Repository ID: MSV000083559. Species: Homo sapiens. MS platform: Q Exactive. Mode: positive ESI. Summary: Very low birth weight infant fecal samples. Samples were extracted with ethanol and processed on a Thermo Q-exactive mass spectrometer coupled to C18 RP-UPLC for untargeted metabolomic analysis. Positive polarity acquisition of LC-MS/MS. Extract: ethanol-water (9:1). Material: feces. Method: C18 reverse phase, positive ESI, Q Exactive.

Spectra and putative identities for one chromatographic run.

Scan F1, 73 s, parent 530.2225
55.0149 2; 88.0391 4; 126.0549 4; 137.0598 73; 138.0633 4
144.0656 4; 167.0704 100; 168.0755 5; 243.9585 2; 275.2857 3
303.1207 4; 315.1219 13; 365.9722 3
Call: Likely formula C24H32O12 ([M+NH4]+, ion C24H36NO12+).
Peaks: 137.0598 C8H9O2+; 167.0704 C9H11O3+

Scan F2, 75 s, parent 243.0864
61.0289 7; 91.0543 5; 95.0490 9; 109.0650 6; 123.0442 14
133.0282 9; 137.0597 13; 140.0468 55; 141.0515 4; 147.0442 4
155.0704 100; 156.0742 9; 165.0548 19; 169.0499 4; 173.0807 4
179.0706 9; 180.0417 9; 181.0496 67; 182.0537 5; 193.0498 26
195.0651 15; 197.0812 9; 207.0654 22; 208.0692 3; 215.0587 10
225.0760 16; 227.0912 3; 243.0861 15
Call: Likely formula C11H14O6 ([M+H]+, ion C11H15O6+). Likely class: Organooxygen compounds.
Chance of each structure for C11H14O6 [M+H]+: 48% 2,3-dihydroxy-1-(4-hydroxy-3,5-dimethoxyphenyl)propan-1-one, COc1cc(C(=O)C(O)CO)cc(OC)c1O; 4% methyl 2-hydroxy-2-(4-hydroxy-3,5-dimethoxyphenyl)acetate, COC(=O)C(O)c1cc(OC)c(O)c(OC)c1; 48% none of these
Peaks: 61.0289 C2H5O2+; 91.0543 C7H7+; 95.0490 C6H7O+; 109.0650 C7H9O+; 123.0442 C7H7O2+; 133.0282 C8H5O2+; 137.0597 C8H9O2+; 140.0468 C7H8O3+•; 155.0704 C8H11O3+ (loss of C3H4O3); 165.0548 C9H9O3+ (loss of C2H6O3); 179.0706 C10H11O3+ (loss of CH2O2 + H2O); 181.0496 C9H9O4+ (loss of C2H6O2); 193.0498 C10H9O4+ (loss of CH6O2); 195.0651 C10H11O4+ (loss of CH4O2); 197.0812 C10H13O4+ (loss of CH2O2); 207.0654 C11H11O4+ (loss of 2 H2O); 225.0760 C11H13O5+ (loss of H2O); 243.0861 C11H15O6+ precursor

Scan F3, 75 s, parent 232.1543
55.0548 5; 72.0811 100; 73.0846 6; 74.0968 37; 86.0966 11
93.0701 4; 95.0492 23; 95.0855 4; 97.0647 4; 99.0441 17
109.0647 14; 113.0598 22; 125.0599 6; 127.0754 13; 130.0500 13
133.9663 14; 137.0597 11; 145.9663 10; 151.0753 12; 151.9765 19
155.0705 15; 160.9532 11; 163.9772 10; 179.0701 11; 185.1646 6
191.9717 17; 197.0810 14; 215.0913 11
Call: The ion is C11H22NO4+.
Peaks: 55.0548 C4H7+; 93.0701 C7H9+; 95.0492 C6H7O+; 95.0855 C7H11+; 97.0647 C6H9O+; 99.0441 C5H7O2+; 109.0647 C7H9O+; 113.0598 C6H9O2+; 125.0599 C7H9O2+; 127.0754 C7H11O2+; 137.0597 C8H9O2+ (loss of C3H13NO2); 151.0753 C9H11O2+ (loss of C2H11NO2); 155.0705 C8H11O3+ (loss of C3H11NO)

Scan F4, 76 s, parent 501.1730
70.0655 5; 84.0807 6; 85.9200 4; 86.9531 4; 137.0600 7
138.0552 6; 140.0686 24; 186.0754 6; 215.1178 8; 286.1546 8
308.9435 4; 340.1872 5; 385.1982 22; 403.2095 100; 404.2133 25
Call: No annotation.

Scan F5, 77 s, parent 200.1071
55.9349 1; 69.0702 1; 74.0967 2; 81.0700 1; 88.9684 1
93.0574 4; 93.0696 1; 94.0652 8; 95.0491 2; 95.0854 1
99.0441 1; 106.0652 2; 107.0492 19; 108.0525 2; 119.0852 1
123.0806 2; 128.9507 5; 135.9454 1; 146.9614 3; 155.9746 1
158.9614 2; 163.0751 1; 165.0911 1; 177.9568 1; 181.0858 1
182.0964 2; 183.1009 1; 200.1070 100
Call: Likely formula C13H13NO ([M+H]+, ion C13H14NO+).
Peaks: 69.0702 C5H9+; 81.0700 C6H9+; 93.0574 C6H7N+•; 93.0696 C7H9+; 94.0652 C6H8N+; 95.0491 C6H7O+; 106.0652 C7H8N+ (loss of C6H6O); 107.0492 C7H7O+ (loss of C6H7N); 119.0852 C9H11+ (loss of C4H3NO); 123.0806 C8H11O+ (loss of C5H3N); 182.0964 C13H12N+ (loss of H2O); 200.1070 C13H14NO+ precursor

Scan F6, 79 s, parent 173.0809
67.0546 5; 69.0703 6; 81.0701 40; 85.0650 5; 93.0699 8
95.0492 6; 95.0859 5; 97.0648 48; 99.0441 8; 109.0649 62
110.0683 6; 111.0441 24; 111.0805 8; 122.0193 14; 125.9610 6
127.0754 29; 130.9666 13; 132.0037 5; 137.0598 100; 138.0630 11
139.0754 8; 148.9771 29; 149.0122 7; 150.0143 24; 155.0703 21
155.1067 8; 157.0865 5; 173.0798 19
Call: The ion is C8H13O4+.
Peaks: 67.0546 C5H7+; 69.0703 C5H9+; 81.0701 C6H9+ (loss of C2H4O4); 85.0650 C5H9O+ (loss of C3H4O3); 93.0699 C7H9+ (loss of CH4O4); 95.0492 C6H7O+ (loss of C2H6O3); 95.0859 C7H11+ (loss of CH2O4); 97.0648 C6H9O+ (loss of C2H4O3); 99.0441 C5H7O2+ (loss of C3H6O2); 109.0649 C7H9O+ (loss of CH2O2 + H2O); 111.0441 C6H7O2+ (loss of C2H6O2); 111.0805 C7H11O+ (loss of CH2O3); 127.0754 C7H11O2+ (loss of CH2O2); 137.0598 C8H9O2+ (loss of 2 H2O); 155.0703 C8H11O3+ (loss of H2O); 173.0798 C8H13O4+ precursor

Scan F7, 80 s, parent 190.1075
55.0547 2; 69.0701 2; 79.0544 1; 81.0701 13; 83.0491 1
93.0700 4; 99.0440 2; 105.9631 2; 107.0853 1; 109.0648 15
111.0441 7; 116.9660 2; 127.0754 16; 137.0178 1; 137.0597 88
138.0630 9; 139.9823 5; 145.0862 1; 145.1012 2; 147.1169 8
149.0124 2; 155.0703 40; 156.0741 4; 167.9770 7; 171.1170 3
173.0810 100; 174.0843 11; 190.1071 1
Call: Likely formula C8H12O4 ([M+NH4]+, ion C8H16NO4+).
Peaks: 81.0701 C6H9+; 93.0700 C7H9+ (loss of CH7NO4); 109.0648 C7H9O+ (loss of CH7NO3); 111.0441 C6H7O2+ (loss of C2H9NO2); 127.0754 C7H11O2+ (loss of CH5NO2); 137.0597 C8H9O2+ (loss of 2 H2O + NH3); 155.0703 C8H11O3+ (loss of H2O + NH3); 173.0810 C8H13O4+ (loss of NH3); 190.1071 C8H16NO4+ precursor

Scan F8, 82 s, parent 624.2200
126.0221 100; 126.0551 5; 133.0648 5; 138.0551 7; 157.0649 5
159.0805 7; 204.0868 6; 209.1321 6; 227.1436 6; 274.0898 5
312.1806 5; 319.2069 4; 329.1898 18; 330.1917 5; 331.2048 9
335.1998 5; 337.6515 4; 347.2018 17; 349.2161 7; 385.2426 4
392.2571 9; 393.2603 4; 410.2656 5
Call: Unassigned.

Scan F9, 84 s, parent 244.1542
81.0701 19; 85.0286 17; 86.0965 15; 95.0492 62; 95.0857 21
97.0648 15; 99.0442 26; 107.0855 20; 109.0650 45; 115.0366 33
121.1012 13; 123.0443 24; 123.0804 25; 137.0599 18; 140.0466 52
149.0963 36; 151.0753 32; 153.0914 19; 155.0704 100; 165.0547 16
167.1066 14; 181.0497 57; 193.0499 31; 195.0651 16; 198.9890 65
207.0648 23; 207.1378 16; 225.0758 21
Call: Likely formula C12H18O4 ([M+NH4]+, ion C12H22NO4+).
Peaks: 81.0701 C6H9+; 85.0286 C4H5O2+; 95.0492 C6H7O+; 95.0857 C7H11+; 97.0648 C6H9O+; 99.0442 C5H7O2+; 107.0855 C8H11+; 109.0650 C7H9O+; 123.0443 C7H7O2+; 123.0804 C8H11O+; 140.0466 C7H8O3+•; 149.0963 C10H13O+ (loss of C2H9NO3); 151.0753 C9H11O2+ (loss of C3H11NO2); 153.0914 C9H13O2+ (loss of C3H9NO2); 155.0704 C8H11O3+ (loss of C4H11NO); 167.1066 C10H15O2+ (loss of C2H7NO2)

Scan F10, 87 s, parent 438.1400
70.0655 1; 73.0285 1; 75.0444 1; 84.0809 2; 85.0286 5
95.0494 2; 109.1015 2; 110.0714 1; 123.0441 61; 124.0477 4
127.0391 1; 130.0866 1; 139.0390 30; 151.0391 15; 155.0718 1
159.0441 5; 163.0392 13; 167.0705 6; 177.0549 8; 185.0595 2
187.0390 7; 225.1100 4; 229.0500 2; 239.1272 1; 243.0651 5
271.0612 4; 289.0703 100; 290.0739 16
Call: Likely formula C20H20O10 ([M+NH4]+, ion C20H24NO10+). Likely class: Flavonoids.
Peaks: 85.0286 C4H5O2+; 123.0441 C7H7O2+; 139.0390 C7H7O3+; 151.0391 C8H7O3+; 159.0441 C10H7O2+; 163.0392 C9H7O3+; 167.0705 C9H11O3+; 177.0549 C10H9O3+; 187.0390 C11H7O3+; 243.0651 C14H11O4+; 289.0703 C15H13O6+

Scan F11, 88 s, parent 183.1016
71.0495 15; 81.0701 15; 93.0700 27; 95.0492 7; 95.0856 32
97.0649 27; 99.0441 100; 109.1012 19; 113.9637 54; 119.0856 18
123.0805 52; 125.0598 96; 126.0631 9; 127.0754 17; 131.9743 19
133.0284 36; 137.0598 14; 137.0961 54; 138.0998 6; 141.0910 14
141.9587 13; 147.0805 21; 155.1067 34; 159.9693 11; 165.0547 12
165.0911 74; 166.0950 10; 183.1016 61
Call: The ion is C10H15O3+.
Peaks: 71.0495 C4H7O+; 81.0701 C6H9+; 93.0700 C7H9+ (loss of C3H6O3); 95.0492 C6H7O+ (loss of C4H8O2); 95.0856 C7H11+ (loss of C3H4O3); 97.0649 C6H9O+ (loss of C4H6O2); 99.0441 C5H7O2+ (loss of C5H8O); 109.1012 C8H13+ (loss of C2H2O3); 119.0856 C9H11+ (loss of CH2O2 + H2O); 123.0805 C8H11O+ (loss of C2H4O2); 125.0598 C7H9O2+ (loss of C3H6O); 127.0754 C7H11O2+ (loss of C3H4O); 137.0598 C8H9O2+ (loss of C2H6O); 137.0961 C9H13O+ (loss of CH2O2); 141.0910 C8H13O2+ (loss of C2H2O); 147.0805 C10H11O+ (loss of 2 H2O); 155.1067 C9H15O2+ (loss of CO); 165.0911 C10H13O2+ (loss of H2O); 183.1016 C10H15O3+ precursor

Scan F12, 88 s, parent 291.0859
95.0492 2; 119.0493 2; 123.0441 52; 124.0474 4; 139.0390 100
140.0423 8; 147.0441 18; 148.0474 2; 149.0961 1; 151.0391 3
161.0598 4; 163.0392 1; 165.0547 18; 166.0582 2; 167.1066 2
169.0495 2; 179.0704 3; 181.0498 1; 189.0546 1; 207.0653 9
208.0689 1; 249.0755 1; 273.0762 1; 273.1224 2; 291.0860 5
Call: [M+H]+ of epicatechin (C15H14O6); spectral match. Oc1cc(O)c2c(c1)OC(c1ccc(O)c(O)c1)C(O)C2 Ambiguous: 3`,4,4`,5,7-Pentahydroxyflavan (Oc1cc(O)c2c(c1)OC(c1ccc(O)c(O)c1)CC2O) fits too. Belongs to Flavonoids.
Peaks: 95.0492 C6H7O+; 119.0493 C8H7O+; 123.0441 C7H7O2+; 139.0390 C7H7O3+; 147.0441 C9H7O2+; 151.0391 C8H7O3+; 161.0598 C10H9O2+; 163.0392 C9H7O3+; 165.0547 C9H9O3+; 169.0495 C8H9O4+; 179.0704 C10H11O3+; 181.0498 C9H9O4+; 189.0546 C11H9O3+; 207.0653 C11H11O4+ (loss of C4H4O2); 249.0755 C13H13O5+ (loss of C2H2O); 291.0860 C15H15O6+ precursor

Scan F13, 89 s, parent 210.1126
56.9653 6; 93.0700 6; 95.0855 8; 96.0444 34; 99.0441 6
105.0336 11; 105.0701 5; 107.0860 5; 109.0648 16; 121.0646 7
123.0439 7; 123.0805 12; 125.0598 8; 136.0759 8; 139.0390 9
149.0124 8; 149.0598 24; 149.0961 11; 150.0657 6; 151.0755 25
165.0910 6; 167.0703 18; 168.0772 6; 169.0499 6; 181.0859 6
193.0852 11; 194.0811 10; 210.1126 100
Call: The ion is C11H16NO3+.
Peaks: 93.0700 C7H9+; 95.0855 C7H11+; 96.0444 C5H6NO+; 99.0441 C5H7O2+; 105.0336 C7H5O+; 105.0701 C8H9+; 107.0860 C8H11+; 109.0648 C7H9O+; 121.0646 C8H9O+ (loss of C3H7NO2); 123.0439 C7H7O2+ (loss of C4H9NO); 123.0805 C8H11O+ (loss of C3H5NO2); 125.0598 C7H9O2+ (loss of C4H7NO); 136.0759 C8H10NO+ (loss of C3H6O2); 139.0390 C7H7O3+ (loss of C4H9N); 149.0598 C9H9O2+ (loss of C2H7NO); 149.0961 C10H13O+ (loss of CH3NO2); 151.0755 C9H11O2+ (loss of C2H5NO); 165.0910 C10H13O2+ (loss of CH3NO); 167.0703 C9H11O3+ (loss of C2H5N); 168.0772 C9H12O3+•; 181.0859 C10H13O3+ (loss of CH3N); 193.0852 C11H13O3+ (loss of NH3); 194.0811 C10H12NO3+ (loss of CH4); 210.1126 C11H16NO3+ precursor

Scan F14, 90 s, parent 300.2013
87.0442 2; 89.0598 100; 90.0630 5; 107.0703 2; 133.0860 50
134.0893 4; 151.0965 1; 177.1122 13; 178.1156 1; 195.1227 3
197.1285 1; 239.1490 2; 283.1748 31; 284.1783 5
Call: C12H26O7, seen as [M+NH4]+; assigned to Hexaethylene glycol, OCCOCCOCCOCCOCCOCCO. Likely class: Organooxygen compounds.
Chance of each structure for C12H26O7 [M+NH4]+: 94% Hexaethylene glycol, OCCOCCOCCOCCOCCOCCO; 6% none of these
Peaks: 89.0598 C4H9O2+ (piece *CCOCCO); 133.0860 C6H13O3+ (piece *CCOCCOCCO); 283.1748 C12H27O7+ (loss of NH3)

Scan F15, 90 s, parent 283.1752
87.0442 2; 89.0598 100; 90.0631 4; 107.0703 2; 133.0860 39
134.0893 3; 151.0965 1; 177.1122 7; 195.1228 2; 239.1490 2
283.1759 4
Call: [M+H]+, C12H26O7, OCCOCCOCCOCCOCCOCCO, Hexaethylene glycol [level 2]. Class: Organooxygen compounds. May be an in-source fragment of F14.
Peaks: 87.0442 C4H7O2+; 89.0598 C4H9O2+ (piece *CCOCCO); 133.0860 C6H13O3+ (piece *CCOCCOCCO); 151.0965 C6H15O4+ (piece *OCCOCCOCCO); 177.1122 C8H17O4+ (piece *CCOCCOCCOCCO); 195.1228 C8H19O5+ (piece *OCCOCCOCCOCCO); 239.1490 C10H23O6+ (loss of C2H4O); 283.1759 C12H27O7+ precursor

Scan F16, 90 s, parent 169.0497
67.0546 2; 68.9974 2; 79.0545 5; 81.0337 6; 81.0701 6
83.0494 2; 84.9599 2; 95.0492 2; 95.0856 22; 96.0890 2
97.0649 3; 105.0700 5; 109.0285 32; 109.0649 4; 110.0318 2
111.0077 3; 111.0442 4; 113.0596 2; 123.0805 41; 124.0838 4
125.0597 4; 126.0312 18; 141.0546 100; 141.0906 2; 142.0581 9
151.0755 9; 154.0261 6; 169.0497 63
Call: The ion is C8H9O4+.
Peaks: 79.0545 C6H7+ (loss of C2H2O4); 81.0337 C5H5O+ (loss of C3H4O3); 81.0701 C6H9+ (loss of C2O4); 109.0285 C6H5O2+ (loss of C2H4O2); 126.0312 C6H6O3+•; 141.0546 C7H9O3+ (loss of CO); 169.0497 C8H9O4+ precursor

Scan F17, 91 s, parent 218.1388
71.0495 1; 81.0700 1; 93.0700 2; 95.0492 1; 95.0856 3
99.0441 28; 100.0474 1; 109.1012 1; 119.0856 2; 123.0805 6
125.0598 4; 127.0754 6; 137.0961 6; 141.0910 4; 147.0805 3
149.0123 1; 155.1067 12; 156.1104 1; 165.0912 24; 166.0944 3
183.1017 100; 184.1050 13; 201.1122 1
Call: Likely formula C10H16O4 ([M+NH4]+, ion C10H20NO4+).
Chance of each structure for C10H16O4 [M+NH4]+: 18% 6,9-dioxo-decanoic acid, CC(=O)CCC(=O)CCCCC(=O)O; 82% none of these
Peaks: 99.0441 C5H7O2+; 123.0805 C8H11O+ (loss of C2H9NO3); 127.0754 C7H11O2+ (loss of C3H9NO2); 137.0961 C9H13O+ (loss of CH7NO3); 141.0910 C8H13O2+ (loss of C2H7NO2); 155.1067 C9H15O2+ (loss of CH5NO2); 165.0912 C10H13O2+ (loss of 2 H2O + NH3); 183.1017 C10H15O3+ (loss of H2O + NH3)

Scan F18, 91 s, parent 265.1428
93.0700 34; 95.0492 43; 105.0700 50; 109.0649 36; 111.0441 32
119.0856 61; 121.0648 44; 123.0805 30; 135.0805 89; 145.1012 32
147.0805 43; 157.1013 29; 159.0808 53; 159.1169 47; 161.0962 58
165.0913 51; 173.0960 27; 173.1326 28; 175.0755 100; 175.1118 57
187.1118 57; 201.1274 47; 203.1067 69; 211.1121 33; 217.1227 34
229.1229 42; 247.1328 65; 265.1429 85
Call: Precursor ion composition C15H21O4+; no structure assigned.
Peaks: 93.0700 C7H9+; 95.0492 C6H7O+; 105.0700 C8H9+; 109.0649 C7H9O+; 111.0441 C6H7O2+; 119.0856 C9H11+; 121.0648 C8H9O+; 123.0805 C8H11O+; 135.0805 C9H11O+; 145.1012 C11H13+; 147.0805 C10H11O+; 157.1013 C12H13+; 159.0808 C11H11O+; 159.1169 C12H15+; 161.0962 C11H13O+; 165.0913 C10H13O2+; 173.0960 C12H13O+ (loss of C3H8O3); 173.1326 C13H17+ (loss of C2H4O4); 175.0755 C11H11O2+ (loss of C4H10O2); 175.1118 C12H15O+ (loss of C3H6O3); 187.1118 C13H15O+ (loss of C2H6O3); 201.1274 C14H17O+ (loss of CH2O2 + H2O); 203.1067 C13H15O2+ (loss of C2H6O2); 211.1121 C15H15O+ (loss of 3 H2O); 217.1227 C14H17O2+ (loss of CH4O2); 229.1229 C15H17O2+ (loss of 2 H2O); 247.1328 C15H19O3+ (loss of H2O); 265.1429 C15H21O4+ precursor

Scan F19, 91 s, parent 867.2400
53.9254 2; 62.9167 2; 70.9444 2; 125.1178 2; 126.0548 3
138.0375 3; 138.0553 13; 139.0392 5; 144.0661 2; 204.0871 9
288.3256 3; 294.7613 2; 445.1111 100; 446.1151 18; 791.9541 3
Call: No annotation.

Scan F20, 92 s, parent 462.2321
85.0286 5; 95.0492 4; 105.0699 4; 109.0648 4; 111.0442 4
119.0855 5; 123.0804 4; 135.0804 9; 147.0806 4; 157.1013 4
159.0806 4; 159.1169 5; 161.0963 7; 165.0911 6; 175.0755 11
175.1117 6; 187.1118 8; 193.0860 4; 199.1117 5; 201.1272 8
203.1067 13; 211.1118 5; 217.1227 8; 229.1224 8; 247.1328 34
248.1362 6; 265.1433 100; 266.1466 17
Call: Likely formula C21H32O10 ([M+NH4]+, ion C21H36NO10+). Likely class: Prenol lipids.
Chance of each structure for C21H32O10 [M+NH4]+: 28% dihydrophaseic acid 4-O-glucoside, CC(C=CC1(O)C2(C)COC1(C)CC(OC1OC(CO)C(O)C(O)C1O)C2)=CC(=O)O; 5% CC1C2(OC3OC(CO)C(O)C(O)C3O)CC34CC(=O)OC3(CC(O)C4C)C1(C)CO2; 67% none of these
Peaks: 85.0286 C4H5O2+; 95.0492 C6H7O+; 109.0648 C7H9O+; 119.0855 C9H11+; 135.0804 C9H11O+; 157.1013 C12H13+; 159.0806 C11H11O+; 159.1169 C12H15+; 161.0963 C11H13O+; 165.0911 C10H13O2+; 175.0755 C11H11O2+; 175.1117 C12H15O+; 187.1118 C13H15O+; 199.1117 C14H15O+; 201.1272 C14H17O+; 203.1067 C13H15O2+; 211.1118 C15H15O+; 217.1227 C14H17O2+; 229.1224 C15H17O2+; 247.1328 C15H19O3+; 265.1433 C15H21O4+

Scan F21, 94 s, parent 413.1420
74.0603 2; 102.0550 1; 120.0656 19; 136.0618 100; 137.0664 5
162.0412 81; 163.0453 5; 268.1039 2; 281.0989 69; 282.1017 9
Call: Putatively N6-Threonylcarbamoyladenosine (C15H20N6O8, [M+H]+): n1cnc(NC(=O)NC(C(=O)O)C(C)O)c2ncn(C3OC(CO)C(O)C3O)c12. Compound class: Purine nucleosides.
Peaks: 74.0603 C3H8NO+; 102.0550 C4H8NO2+; 120.0656 C4H10NO3+ (piece *NC(C(=O)O)C(C)O); 136.0618 C5H6N5+ protonated adenine; 162.0412 C6H4N5O+; 281.0989 C10H13N6O4+ (piece *n1cnc2c(NC(=O)NC(C(=O)O)C(C)O)ncnc21)

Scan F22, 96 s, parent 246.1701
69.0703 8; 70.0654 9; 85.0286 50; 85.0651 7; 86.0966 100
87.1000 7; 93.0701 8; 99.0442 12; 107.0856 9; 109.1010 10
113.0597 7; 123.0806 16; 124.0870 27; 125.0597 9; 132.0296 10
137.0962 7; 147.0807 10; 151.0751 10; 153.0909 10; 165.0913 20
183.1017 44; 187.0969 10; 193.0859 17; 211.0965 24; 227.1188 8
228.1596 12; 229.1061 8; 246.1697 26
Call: The ion is C12H24NO4+.
Peaks: 69.0703 C5H9+; 85.0286 C4H5O2+; 85.0651 C5H9O+; 93.0701 C7H9+; 99.0442 C5H7O2+; 107.0856 C8H11+; 109.1010 C8H13+; 113.0597 C6H9O2+; 123.0806 C8H11O+; 125.0597 C7H9O2+; 137.0962 C9H13O+; 147.0807 C10H11O+ (loss of C2H13NO3); 151.0751 C9H11O2+ (loss of C3H13NO2); 153.0909 C9H13O2+ (loss of C3H11NO2); 165.0913 C10H13O2+ (loss of C2H11NO2); 183.1017 C10H15O3+ (loss of C2H9NO); 187.0969 C9H15O4+ (loss of C3H9N); 228.1596 C12H22NO3+ (loss of H2O); 246.1697 C12H24NO4+ precursor
